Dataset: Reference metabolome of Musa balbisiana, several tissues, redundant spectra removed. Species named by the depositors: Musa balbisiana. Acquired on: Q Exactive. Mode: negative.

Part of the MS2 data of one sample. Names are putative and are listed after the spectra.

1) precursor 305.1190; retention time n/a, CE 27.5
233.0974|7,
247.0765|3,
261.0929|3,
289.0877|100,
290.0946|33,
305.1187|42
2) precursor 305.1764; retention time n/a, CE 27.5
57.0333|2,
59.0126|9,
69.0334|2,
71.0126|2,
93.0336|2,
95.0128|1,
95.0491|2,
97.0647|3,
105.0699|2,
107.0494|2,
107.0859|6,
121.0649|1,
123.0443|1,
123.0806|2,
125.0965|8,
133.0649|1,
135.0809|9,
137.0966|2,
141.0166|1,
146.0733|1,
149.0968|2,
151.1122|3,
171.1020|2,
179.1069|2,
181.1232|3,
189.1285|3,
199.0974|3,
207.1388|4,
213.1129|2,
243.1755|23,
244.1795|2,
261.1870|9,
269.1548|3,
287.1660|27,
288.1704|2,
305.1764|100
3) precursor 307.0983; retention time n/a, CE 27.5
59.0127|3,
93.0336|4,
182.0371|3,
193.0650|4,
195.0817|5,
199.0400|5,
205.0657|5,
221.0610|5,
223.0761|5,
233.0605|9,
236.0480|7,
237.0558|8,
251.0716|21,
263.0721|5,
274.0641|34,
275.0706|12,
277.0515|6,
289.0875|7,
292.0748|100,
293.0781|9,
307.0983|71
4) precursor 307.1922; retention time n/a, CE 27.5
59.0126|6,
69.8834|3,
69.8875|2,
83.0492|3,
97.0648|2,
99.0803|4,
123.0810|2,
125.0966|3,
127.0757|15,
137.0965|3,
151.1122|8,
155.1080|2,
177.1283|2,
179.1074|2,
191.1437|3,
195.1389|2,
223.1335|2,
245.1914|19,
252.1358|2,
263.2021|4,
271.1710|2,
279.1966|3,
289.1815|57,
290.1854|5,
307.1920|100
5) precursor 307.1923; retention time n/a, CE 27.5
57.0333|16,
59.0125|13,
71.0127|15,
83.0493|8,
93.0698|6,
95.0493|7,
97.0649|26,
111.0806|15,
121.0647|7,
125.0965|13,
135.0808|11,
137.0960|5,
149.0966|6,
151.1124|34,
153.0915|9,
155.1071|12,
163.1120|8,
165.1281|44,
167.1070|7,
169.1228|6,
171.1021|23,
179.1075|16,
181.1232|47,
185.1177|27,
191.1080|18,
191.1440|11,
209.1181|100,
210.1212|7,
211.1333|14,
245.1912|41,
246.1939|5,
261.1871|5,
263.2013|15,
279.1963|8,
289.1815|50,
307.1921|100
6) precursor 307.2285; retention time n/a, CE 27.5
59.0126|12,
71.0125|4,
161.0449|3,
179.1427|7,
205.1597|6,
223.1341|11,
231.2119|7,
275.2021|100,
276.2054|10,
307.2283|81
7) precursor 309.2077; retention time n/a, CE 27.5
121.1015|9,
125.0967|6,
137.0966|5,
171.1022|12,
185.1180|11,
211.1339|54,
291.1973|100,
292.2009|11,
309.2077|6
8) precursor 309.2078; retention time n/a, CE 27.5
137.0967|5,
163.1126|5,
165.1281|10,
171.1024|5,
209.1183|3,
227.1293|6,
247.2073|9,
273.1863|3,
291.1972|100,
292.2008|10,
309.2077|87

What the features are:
1 (305.1190): Ion C20H17O3-, likely [M-H]- of C20H18O3; structure open.
Peak assignments: m/z 305.1187 C20H17O3- precursor | m/z 290.0946 C19H14O3-• | m/z 289.0877 C19H13O3- | m/z 233.0974 C17H13O-
2 (305.1764): Ion C18H25O4-, likely [M-H]- of C18H26O4; structure open. Class: Fatty Acyls.
Peak assignments: m/z 305.1764 C18H25O4- precursor | m/z 287.1660 C18H23O3- | m/z 269.1548 C18H21O2- | m/z 261.1870 C17H25O2- | m/z 243.1755 C17H23O- | m/z 213.1129 C11H17O4- | m/z 207.1388 C13H19O2- | m/z 199.0974 C10H15O4- | m/z 189.1285 C13H17O- | m/z 181.1232 C11H17O2- | m/z 149.0968 C10H13O- | m/z 137.0966 C9H13O-
3 (307.0983): The ion is C19H15O4-.
Peak assignments: m/z 307.0983 C19H15O4- precursor | m/z 292.0748 C18H12O4-• | m/z 289.0875 C19H13O3- | m/z 277.0515 C17H9O4- | m/z 274.0641 C18H10O3-• | m/z 263.0721 C17H11O3- | m/z 251.0716 C16H11O3- | m/z 237.0558 C15H9O3- | m/z 233.0605 C16H9O2- | m/z 223.0761 C15H11O2- | m/z 221.0610 C15H9O2- | m/z 205.0657 C15H9O- | m/z 199.0400 C12H7O3- | m/z 195.0817 C14H11O-
4 (307.1922): The ion is C18H27O4-.
Peak assignments: m/z 307.1920 C18H27O4- precursor | m/z 289.1815 C18H25O3- | m/z 279.1966 C17H27O3- | m/z 271.1710 C18H23O2- | m/z 263.2021 C17H27O2- | m/z 245.1914 C17H25O- | m/z 191.1437 C13H19O- | m/z 179.1074 C11H15O2- | m/z 177.1283 C12H17O- | m/z 155.1080 C9H15O2- | m/z 125.0966 C8H13O-
5 (307.1923): The ion is C18H27O4-.
Peak assignments: m/z 307.1921 C18H27O4- precursor | m/z 289.1815 C18H25O3- | m/z 279.1963 C17H27O3- | m/z 261.1871 C17H25O2- | m/z 245.1912 C17H25O- | m/z 209.1181 C12H17O3- | m/z 191.1440 C13H19O- | m/z 191.1080 C12H15O2- | m/z 181.1232 C11H17O2- | m/z 179.1075 C11H15O2- | m/z 169.1228 C10H17O2- | m/z 165.1281 C11H17O- | m/z 151.1124 C10H15O- | m/z 149.0966 C10H13O- | m/z 125.0965 C8H13O-
6 (307.2285): Ion C19H31O3-, likely [M-H]- of C19H32O3; structure open. Class: Fatty Acyls.
Peak assignments: m/z 307.2283 C19H31O3- precursor | m/z 275.2021 C18H27O2- | m/z 231.2119 C17H27- | m/z 223.1341 C13H19O3- | m/z 205.1597 C14H21O-
Chance of each structure for C19H32O3 [M-H]-: 13-methoxyoctadeca-9,11,15-trienoic acid, CCC=CCC(C=CC=CCCCCCCCC(=O)O)OC: 34% | CCCCCC=CC(C=CCC=CCCCCC(=O)O)OC: 11% | 9-methoxyoctadeca-10,12,15-trienoic acid, CCC=CCC=CC=CC(CCCCCCCC(=O)O)OC: 6% | other: 49%
7 (309.2077): The ion is C18H29O4-. Class: Fatty Acyls.
Peak assignments: m/z 309.2077 C18H29O4- precursor | m/z 291.1973 C18H27O3- | m/z 211.1339 C12H19O3- | m/z 185.1180 C10H17O3- | m/z 171.1022 C9H15O3- | m/z 137.0966 C9H13O- | m/z 125.0967 C8H13O-
8 (309.2078): The ion is C18H29O4-. (p = 1.00).
Peak assignments: m/z 309.2077 C18H29O4- precursor | m/z 291.1972 C18H27O3- | m/z 247.2073 C17H27O- | m/z 227.1293 C12H19O4- | m/z 171.1024 C9H15O3- | m/z 165.1281 C11H17O- | m/z 163.1126 C11H15O- | m/z 137.0967 C9H13O-
